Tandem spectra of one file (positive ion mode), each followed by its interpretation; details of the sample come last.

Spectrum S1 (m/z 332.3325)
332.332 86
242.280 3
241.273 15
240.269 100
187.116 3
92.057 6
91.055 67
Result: Benzyl-dimethyl-tetradecylammonium, CCCCCCCCCCCCCC[N+](C)(C)Cc1ccccc1 or a close isomer (C23H42N, [M]+). (p = 0.97). Retention time: 7.5 min.
Structure candidates for C23H42N [M]+, most likely first: 0.97 Benzyl-dimethyl-tetradecylammonium, CCCCCCCCCCCCCC[N+](C)(C)Cc1ccccc1; 0.03 something else
Assigned peaks: 332.332 C23H42N+ precursor; 240.269 C16H34N+ loss of C7H8; 91.055 C7H7+

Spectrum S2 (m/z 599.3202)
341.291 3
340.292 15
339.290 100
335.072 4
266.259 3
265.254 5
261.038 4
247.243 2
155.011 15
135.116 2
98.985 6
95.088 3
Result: Likely formula C27H51O12P ([M+H]+, ion C27H52O12P+). Class: Glycerophospholipids. (p = 0.99). Retention time: 7.0 min.
Assigned peaks: 339.290 C21H39O3+; 265.254 C18H33O+; 261.038 C6H14O9P+; 155.011 C3H8O5P+; 98.985 H4O4P+

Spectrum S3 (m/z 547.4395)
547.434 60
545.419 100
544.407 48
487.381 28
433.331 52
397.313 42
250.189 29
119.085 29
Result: No confident match or formula. Retention time: 9.4 min.

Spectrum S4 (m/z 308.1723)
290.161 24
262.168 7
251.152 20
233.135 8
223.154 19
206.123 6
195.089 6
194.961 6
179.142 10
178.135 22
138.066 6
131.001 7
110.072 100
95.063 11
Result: Likely formula C14H21N5O3 ([M+H]+, ion C14H22N5O3+). (p = 0.94). Retention time: 3.2 min.
Structure candidates for C14H21N5O3 [M+H]+, most likely first: 0.11 CC(C)CC1NC(=O)CNC(=O)C(Cc2cnc[nH]2)NC1=O (in silico); 0.09 CC(C)CC1NC(=O)C(Cc2cnc[nH]2)NC(=O)CNC1=O (in silico); 0.80 something else
Assigned peaks: 290.161 C14H20N5O2+ loss of H2O; 262.168 C13H20N5O+ loss of CH2O2; 251.152 C12H19N4O2+ loss of C2H3NO; 195.089 C8H11N4O2+; 178.135 C10H16N3+; 138.066 C6H8N3O+; 110.072 C5H8N3+

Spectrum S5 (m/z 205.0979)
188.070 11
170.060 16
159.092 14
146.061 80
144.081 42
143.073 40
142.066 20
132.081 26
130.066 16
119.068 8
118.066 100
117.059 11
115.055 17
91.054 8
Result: Putatively Tryptophan (C11H12N2O2, [M+H]+): NC(Cc1c[nH]c2ccccc12)C(=O)O Isomers are not excluded. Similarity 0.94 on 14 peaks. Retention time: 1.0 min.
Assigned peaks: 170.060 C11H8NO+ loss of H2O + NH3; 159.092 C10H11N2+ tryptophan immonium; 146.061 C9H8NO+ loss of C2H5NO; 144.081 C10H10N+ loss of CH3NO2; 143.073 C10H9N+•; 142.066 C10H8N+ loss of CH5NO2; 132.081 C9H10N+ loss of C2H3NO2; 130.066 C9H8N+ indolylmethyl (quinolinium); 118.066 C8H8N+ loss of C3H5NO2; 115.055 C9H7+ loss of C2H6N2O2; 91.054 C7H7+

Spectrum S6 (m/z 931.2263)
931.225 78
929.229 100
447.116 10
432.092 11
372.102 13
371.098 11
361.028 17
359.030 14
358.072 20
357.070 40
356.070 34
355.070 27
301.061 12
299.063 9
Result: Not annotated. Retention time: 11.3 min.

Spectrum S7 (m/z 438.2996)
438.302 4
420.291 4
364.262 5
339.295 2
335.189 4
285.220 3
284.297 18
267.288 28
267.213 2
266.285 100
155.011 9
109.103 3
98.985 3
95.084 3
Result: Likely formula C21H44NO6P ([M+H]+, ion C21H45NO6P+). Class: Glycerophospholipids. (p = 0.97). Retention time: 7.1 min.
Assigned peaks: 438.302 C21H45NO6P+ precursor; 420.291 C21H43NO5P+ loss of H2O; 364.262 C18H39NO4P+ loss of C3H6O2; 284.297 C18H38NO+; 266.285 C18H36N+; 155.011 C3H8O5P+

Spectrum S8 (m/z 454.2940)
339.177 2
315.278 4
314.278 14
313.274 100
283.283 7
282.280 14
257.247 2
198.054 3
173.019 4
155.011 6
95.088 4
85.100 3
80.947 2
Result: Fragments are those of a lysophosphatidylethanolamine. Mass fits LPE 16:0, C21H44NO7P, as [M+H]+. Retention time: 6.9 min.
Assigned peaks: 313.274 C19H37O3+; 282.280 C18H36NO+; 155.011 C3H8O5P+

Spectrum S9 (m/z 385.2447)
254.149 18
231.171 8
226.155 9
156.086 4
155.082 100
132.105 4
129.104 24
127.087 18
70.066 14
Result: Likely formula C18H32N4O5 ([M+H]+, ion C18H33N4O5+). (p = 1.00). Retention time: 3.4 min.
Structure candidates for C18H32N4O5 [M+H]+, most likely first: 0.10 CC(C)CC(NC(=O)C(NC(=O)CNC(=O)C1CCCN1)C(C)C)C(=O)O (in silico); 0.07 CCC(C)C(NC(=O)C(NC(=O)CNC(=O)C1CCCN1)C(C)C)C(=O)O (in silico); 0.83 something else
Assigned peaks: 231.171 C11H23N2O3+; 226.155 C11H20N3O2+; 155.082 C7H11N2O2+; 129.104 C6H13N2O+; 127.087 C6H11N2O+; 70.066 C4H8N+

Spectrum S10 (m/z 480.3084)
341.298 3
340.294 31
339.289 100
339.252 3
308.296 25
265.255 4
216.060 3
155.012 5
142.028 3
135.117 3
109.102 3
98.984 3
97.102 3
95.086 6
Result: Level 3: LPE 18:1 | C23H46NO7P | [M+H]+. Retention time: 7.1 min.
Assigned peaks: 339.289 C21H39O3+; 308.296 C20H38NO+; 155.012 C3H8O5P+; 95.086 C7H11+

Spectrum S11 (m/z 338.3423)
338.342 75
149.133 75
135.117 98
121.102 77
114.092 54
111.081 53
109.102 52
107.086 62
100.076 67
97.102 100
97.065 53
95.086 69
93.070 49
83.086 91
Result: Composition C22H44NO+; not identified further. (p = 1.00). Retention time: 9.7 min.
Assigned peaks: 338.342 C22H44NO+ precursor; 149.133 C11H17+; 135.117 C10H15+; 121.102 C9H13+; 114.092 C6H12NO+; 111.081 C7H11O+; 109.102 C8H13+; 107.086 C8H11+; 100.076 C5H10NO+; 97.102 C7H13+; 97.065 C6H9O+; 95.086 C7H11+; 93.070 C7H9+; 83.086 C6H11+

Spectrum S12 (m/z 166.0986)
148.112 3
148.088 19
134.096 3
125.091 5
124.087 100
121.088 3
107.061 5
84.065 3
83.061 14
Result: Likely formula C8H11N3O ([M+H]+, ion C8H12N3O+). (p = 0.99). Retention time: 13.1 min.
Assigned peaks: 148.088 C8H10N3+ loss of H2O; 124.087 C6H10N3+ loss of C2H2O; 107.061 C6H7N2+ loss of C2H5NO; 83.061 C4H7N2+ loss of C4H5NO

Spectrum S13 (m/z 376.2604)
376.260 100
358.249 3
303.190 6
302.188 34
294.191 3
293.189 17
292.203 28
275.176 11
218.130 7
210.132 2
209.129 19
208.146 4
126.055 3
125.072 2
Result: Composition C21H34N3O3+; not identified further. Class: Benzene and substituted derivatives. (p = 0.94). Retention time: 6.1 min.
Assigned peaks: 376.260 C21H34N3O3+ precursor; 358.249 C21H32N3O2+ loss of H2O; 302.188 C17H24N3O2+ loss of C4H10O; 293.189 C19H23N3+•; 292.203 C16H26N3O2+ loss of C5H8O; 275.176 C16H23N2O2+; 218.130 C12H16N3O+; 209.129 C11H17N2O2+; 208.146 C11H18N3O+; 126.055 C6H8NO2+; 125.072 C6H9N2O+

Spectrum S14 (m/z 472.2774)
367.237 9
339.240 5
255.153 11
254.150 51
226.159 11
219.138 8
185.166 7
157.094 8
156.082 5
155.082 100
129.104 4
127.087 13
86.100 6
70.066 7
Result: Likely formula C21H37N5O7 ([M+H]+, ion C21H38N5O7+). (p = 0.98). Retention time: 3.1 min.
Structure candidates for C21H37N5O7 [M+H]+, most likely first: 0.10 CCC(C)C(NC(=O)C(NC(=O)CNC(=O)C1CCCN1)C(C)C)C(=O)NC(CO)C(=O)O (in silico); 0.04 CC(C)CC(NC(=O)C(NC(=O)CNC(=O)C1CCCN1)C(C)C)C(=O)NC(CO)C(=O)O (in silico); 0.86 something else
Assigned peaks: 254.150 C12H20N3O3+; 226.159 C16H20N+; 219.138 C14H19O2+; 185.166 C10H21N2O+; 155.082 C7H11N2O2+; 127.087 C6H11N2O+; 70.066 C4H8N+

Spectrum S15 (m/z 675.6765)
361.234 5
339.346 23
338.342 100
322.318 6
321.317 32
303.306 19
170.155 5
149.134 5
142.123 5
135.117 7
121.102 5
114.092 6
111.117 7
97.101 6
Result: Composition C44H87N2O2+; not identified further. (p = 0.99). Retention time: 9.7 min.
Assigned peaks: 338.342 C22H44NO+; 321.317 C22H41O+; 303.306 C22H39+; 170.155 C10H20NO+; 149.134 C11H17+; 142.123 C8H16NO+; 135.117 C10H15+; 121.102 C9H13+; 114.092 C6H12NO+; 111.117 C8H15+; 97.101 C7H13+

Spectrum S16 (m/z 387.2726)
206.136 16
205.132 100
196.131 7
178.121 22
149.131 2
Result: Composition C20H36N4NaO2+; not identified further. (p = 0.98). Retention time: 4.2 min.
Assigned peaks: 205.132 C10H18N2NaO+; 196.131 C9H19NNaO2+; 178.121 C9H17NNaO+

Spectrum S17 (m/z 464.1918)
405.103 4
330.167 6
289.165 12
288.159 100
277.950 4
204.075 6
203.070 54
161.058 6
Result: Likely formula C23H29NO9 ([M+H]+, ion C23H30NO9+). (p = 0.95). Retention time: 4.6 min.
Structure candidates for C23H29NO9 [M+H]+, most likely first: 0.20 COc1cc(C=CC=CC(=O)N2CCCCC2)ccc1OC1OC(C(=O)O)C(O)C(O)C1O (in silico); 0.80 something else
Assigned peaks: 288.159 C17H22NO3+; 203.070 C12H11O3+

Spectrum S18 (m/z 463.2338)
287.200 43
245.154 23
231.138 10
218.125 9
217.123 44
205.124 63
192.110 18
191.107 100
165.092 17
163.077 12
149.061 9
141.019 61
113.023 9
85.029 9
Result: Composition C25H35O8+; not identified further. (p = 0.98). Retention time: 6.0 min.
Assigned peaks: 245.154 C16H21O2+; 231.138 C15H19O2+; 217.123 C14H17O2+; 205.124 C13H17O2+; 191.107 C12H15O2+; 165.092 C10H13O2+; 141.019 C6H5O4+; 113.023 C5H5O3+; 85.029 C4H5O2+

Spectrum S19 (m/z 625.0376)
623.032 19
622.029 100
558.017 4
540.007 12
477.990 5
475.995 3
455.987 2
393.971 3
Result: Unassigned. Retention time: 2.6 min.

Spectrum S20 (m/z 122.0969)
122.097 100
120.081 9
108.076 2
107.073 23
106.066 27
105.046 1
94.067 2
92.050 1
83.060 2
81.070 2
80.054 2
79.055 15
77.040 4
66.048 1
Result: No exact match. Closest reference: 3,5-Dimethylpyridine, Cc1cncc(C)c1 ([M+H]+ 108.0808), shifted by +14.0157 (+CH2). 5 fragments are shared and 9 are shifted. So [M+H]+ of C8H11N. Suggests one more CH2 (methylated form or homolog). Treat the relationship as a lead only. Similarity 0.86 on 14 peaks. Retention time: 13.1 min.
Assigned peaks: 122.097 C8H12N+ precursor; 107.073 C7H9N+•; 106.066 C7H8N+ loss of CH4; 92.050 C6H6N+ loss of C2H6; 81.070 C6H9+ loss of C2H3N; 79.055 C6H7+ loss of C2H5N; 77.040 C6H5+ loss of C2H7N

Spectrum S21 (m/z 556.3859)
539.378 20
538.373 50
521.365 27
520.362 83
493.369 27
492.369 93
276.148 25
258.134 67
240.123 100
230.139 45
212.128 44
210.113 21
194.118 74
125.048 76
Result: Likely formula C30H53NO8 ([M+H]+, ion C30H54NO8+). (p = 0.94). Retention time: 7.2 min.
Assigned peaks: 538.373 C30H52NO7+ loss of H2O; 492.369 C29H50NO5+ loss of CH2O2 + H2O; 258.134 C12H20NO5+; 240.123 C12H18NO4+; 230.139 C11H20NO4+; 212.128 C11H18NO3+; 210.113 C11H16NO3+; 194.118 C11H16NO2+; 125.048 C6H7NO2+•

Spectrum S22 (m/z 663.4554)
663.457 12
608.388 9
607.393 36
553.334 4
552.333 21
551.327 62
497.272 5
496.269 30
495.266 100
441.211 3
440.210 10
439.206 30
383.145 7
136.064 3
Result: [M+H]+, C42H63O4P, CC(C)(C)c1ccc(OP(=O)(Oc2ccc(C(C)(C)C)cc2C(C)(C)C)Oc2ccc(C(C)(C)C)cc2C(C)(C)C)c(C(C)(C)C)c1, Tris(2,4-di-tert-butylphenyl)phosphate [level 2] No standard was run, so an isomer is possible. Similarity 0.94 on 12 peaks. Retention time: 11.7 min.
Assigned peaks: 663.457 C42H64O4P+ precursor; 607.393 C38H56O4P+ loss of C4H8; 495.266 C30H40O4P+; 439.206 C26H32O4P+

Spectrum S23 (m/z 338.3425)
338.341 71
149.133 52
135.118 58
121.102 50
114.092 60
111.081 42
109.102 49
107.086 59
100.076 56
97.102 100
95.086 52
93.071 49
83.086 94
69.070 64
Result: FA 22:1 amide, C22H43NO, [M+H]+ (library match). Double-bond position and branching are not determined. Retention time: 10.2 min.
Assigned peaks: 338.341 C22H44NO+ precursor; 149.133 C11H17+; 135.118 C10H15+; 121.102 C9H13+; 114.092 C6H12NO+; 111.081 C7H11O+; 109.102 C8H13+; 107.086 C8H11+; 100.076 C5H10NO+; 97.102 C7H13+; 95.086 C7H11+; 83.086 C6H11+; 69.070 C5H9+

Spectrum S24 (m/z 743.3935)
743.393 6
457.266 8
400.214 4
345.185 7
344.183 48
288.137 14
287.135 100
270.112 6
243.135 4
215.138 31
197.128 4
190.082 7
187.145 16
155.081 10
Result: Likely formula C32H54N8O12 ([M+H]+, ion C32H55N8O12+). (p = 0.94). Retention time: 3.7 min.
Assigned peaks: 743.393 C32H55N8O12+ precursor; 187.145 C9H19N2O2+; 155.081 C7H11N2O2+

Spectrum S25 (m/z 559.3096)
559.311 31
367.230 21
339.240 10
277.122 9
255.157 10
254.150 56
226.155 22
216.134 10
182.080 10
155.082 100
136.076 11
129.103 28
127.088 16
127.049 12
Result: Likely formula C24H42N6O9 ([M+H]+, ion C24H43N6O9+). (p = 0.92). Retention time: 3.2 min.
Structure candidates for C24H42N6O9 [M+H]+, most likely first: 0.23 CC(C)CC(NC(=O)C(NC(=O)CNC(=O)C1CCCN1)C(C)C)C(=O)NC(CO)C(=O)NC(CO)C(=O)O; 0.04 CCC(C)C(NC(=O)C(NC(=O)CNC(=O)C1CCCN1)C(C)C)C(=O)NC(CO)C(=O)NC(CO)C(=O)O (in silico); 0.73 something else
Assigned peaks: 559.311 C24H43N6O9+ precursor; 367.230 C13H31N6O6+; 277.122 C15H13N6+; 216.134 C9H18N3O3+; 155.082 C7H11N2O2+; 136.076 C8H10NO+; 129.103 C6H13N2O+; 127.088 C6H11N2O+

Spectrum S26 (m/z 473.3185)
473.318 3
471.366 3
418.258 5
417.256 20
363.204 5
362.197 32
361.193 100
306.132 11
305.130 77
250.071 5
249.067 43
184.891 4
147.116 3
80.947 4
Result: Likely formula C29H45O3P ([M+H]+, ion C29H46O3P+). Class: Benzene and substituted derivatives. (p = 0.94). Retention time: 9.7 min.
Structure candidates for C29H45O3P [M+H]+, most likely first: 0.25 CC(C)(C)c1ccc(OP(C)(=O)Oc2ccc(C(C)(C)C)cc2C(C)(C)C)c(C(C)(C)C)c1; 0.14 bis(2,4-ditert-butylphenyl) methyl phosphite, COP(Oc1ccc(C(C)(C)C)cc1C(C)(C)C)Oc1ccc(C(C)(C)C)cc1C(C)(C)C; 0.11 Cc1cc(C(C)(C)C)c(OP(O)Oc2ccc(C(C)(C)C)cc2C(C)(C)C)c(C(C)(C)C)c1; 0.50 something else
Assigned peaks: 473.318 C29H46O3P+ precursor; 417.256 C25H38O3P+ loss of C4H8; 361.193 C21H30O3P+; 305.130 C17H22O3P+; 249.067 C13H14O3P+

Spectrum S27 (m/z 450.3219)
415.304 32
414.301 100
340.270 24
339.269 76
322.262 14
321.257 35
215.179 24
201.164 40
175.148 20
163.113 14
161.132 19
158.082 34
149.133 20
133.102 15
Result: C26H43NO5, [M+H]+: Glycoursodeoxycholic acid or an isomer (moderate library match). CC(CCC(=O)NCC(=O)O)C1CCC2C3C(O)CC4CC(O)CCC4(C)C3CCC12C The isomer glycodeoxycholic acid (CC(CCC(=O)NCC(=O)O)C1CCC2C3CCC4CC(O)CCC4(C)C3CC(O)C12C) fits about as well. Retention time: 5.8 min.
Assigned peaks: 414.301 C26H40NO3+ loss of 2 H2O; 339.269 C24H35O+; 321.257 C24H33+; 201.164 C15H21+; 175.148 C13H19+; 163.113 C11H15O+; 161.132 C12H17+; 158.082 C7H12NO3+; 149.133 C11H17+; 133.102 C10H13+

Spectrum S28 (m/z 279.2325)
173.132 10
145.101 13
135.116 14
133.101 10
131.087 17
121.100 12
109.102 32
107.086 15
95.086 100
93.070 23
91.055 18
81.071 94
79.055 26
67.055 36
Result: Composition C18H31O2+; not identified further. Class: Fatty Acyls. (p = 1.00). Retention time: 7.0 min.
Assigned peaks: 145.101 C11H13+; 135.116 C10H15+; 133.101 C10H13+; 131.087 C10H11+; 109.102 C8H13+; 107.086 C8H11+; 95.086 C7H11+; 93.070 C7H9+; 91.055 C7H7+; 81.071 C6H9+; 79.055 C6H7+; 67.055 C5H7+

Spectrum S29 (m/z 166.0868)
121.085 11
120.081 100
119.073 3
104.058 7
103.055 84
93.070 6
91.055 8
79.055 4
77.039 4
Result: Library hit: Phenylalanine; C9H11NO2; [M+H]+; O=C(O)C(N)Cc1ccccc1. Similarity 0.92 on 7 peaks. Retention time: 0.5 min.
Assigned peaks: 120.081 C8H10N+ phenylalanine immonium; 103.055 C8H7+ loss of CH5NO2; 93.070 C7H9+ loss of C2H3NO2; 91.055 C7H7+ benzyl/tropylium; 79.055 C6H7+ loss of C3H5NO2

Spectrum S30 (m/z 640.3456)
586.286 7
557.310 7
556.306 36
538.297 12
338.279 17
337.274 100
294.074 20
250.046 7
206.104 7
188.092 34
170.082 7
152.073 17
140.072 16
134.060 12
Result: Likely formula C29H54NO12P ([M+H]+, ion C29H55NO12P+). (p = 0.95). Retention time: 6.6 min.
Structure candidates for C29H54NO12P [M+H]+, most likely first: 0.44 CCCCCC=CCC=CCCCCCCCC(=O)OCC(O)COP(=O)(O)OCCNCC1(O)OCC(O)C(O)C1O; 0.27 CCCCCC=CCC=CCCCCCCCC(=O)OC(CO)COP(=O)(O)OCCNCC1(O)OCC(O)C(O)C1O; 0.06 Hexosyl LPE 18:2, CCCCCC=CCC=CCCCCCCCC(=O)OC(CO)COP(=O)(O)OCCNC1OC(CO)C(O)C(O)C1O; 0.23 something else
Assigned peaks: 556.306 C28H47NO8P+ loss of CH8O4; 538.297 C28H45NO7P+; 337.274 C21H37O3+; 294.074 C10H17NO7P+; 188.092 C8H14NO4+; 170.082 C8H12NO3+; 140.072 C7H10NO2+; 134.060 C8H8NO+

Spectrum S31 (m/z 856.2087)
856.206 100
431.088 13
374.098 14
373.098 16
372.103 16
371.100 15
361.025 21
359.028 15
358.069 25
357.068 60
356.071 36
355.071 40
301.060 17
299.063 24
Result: Unassigned. Retention time: 10.9 min.

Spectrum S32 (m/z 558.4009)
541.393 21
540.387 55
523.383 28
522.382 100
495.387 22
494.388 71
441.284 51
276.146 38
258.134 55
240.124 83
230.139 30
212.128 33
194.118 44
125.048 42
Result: Likely formula C30H55NO8 ([M+H]+, ion C30H56NO8+). (p = 0.97). Retention time: 7.6 min.
Assigned peaks: 522.382 C30H52NO6+ loss of 2 H2O; 494.388 C29H52NO5+ loss of CH2O2 + H2O; 441.284 C24H41O7+; 276.146 C12H22NO6+; 258.134 C12H20NO5+; 240.124 C12H18NO4+; 230.139 C11H20NO4+; 212.128 C11H18NO3+; 194.118 C11H16NO2+; 125.048 C6H7NO2+•

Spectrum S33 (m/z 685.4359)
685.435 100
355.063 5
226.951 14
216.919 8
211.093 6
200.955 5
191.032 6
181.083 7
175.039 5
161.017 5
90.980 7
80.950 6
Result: Unknown. Retention time: 12.2 min.

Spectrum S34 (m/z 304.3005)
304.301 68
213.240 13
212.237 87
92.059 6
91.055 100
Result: Benzododecinium, CCCCCCCCCCCC[N+](C)(C)Cc1ccccc1 or a close isomer (C21H38N, [M]+). (p = 0.96). Retention time: 6.8 min.
Structure candidates for C21H38N [M]+, most likely first: 0.96 Benzododecinium, CCCCCCCCCCCC[N+](C)(C)Cc1ccccc1; 0.04 something else
Assigned peaks: 304.301 C21H38N+ precursor; 212.237 C14H30N+ loss of C7H8; 91.055 C7H7+

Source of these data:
Organism or sample type: Homo sapiens
Mass spectrometer: maXis
Study design: Human plasma from a cohort with HIV, AIDS and depression, plus healthy participants, was profiled to test a low-biomass untargeted metabolomics protocol. Groups are defined by health status, and extraction blanks are included.
Material: blood plasma
Method: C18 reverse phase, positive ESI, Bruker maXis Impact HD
Clinical group: depression
Extract: ethanol-water (9:1)
Study: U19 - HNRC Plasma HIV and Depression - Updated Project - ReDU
Tags: HNRC, Plasma, HIV, Depression
MassIVE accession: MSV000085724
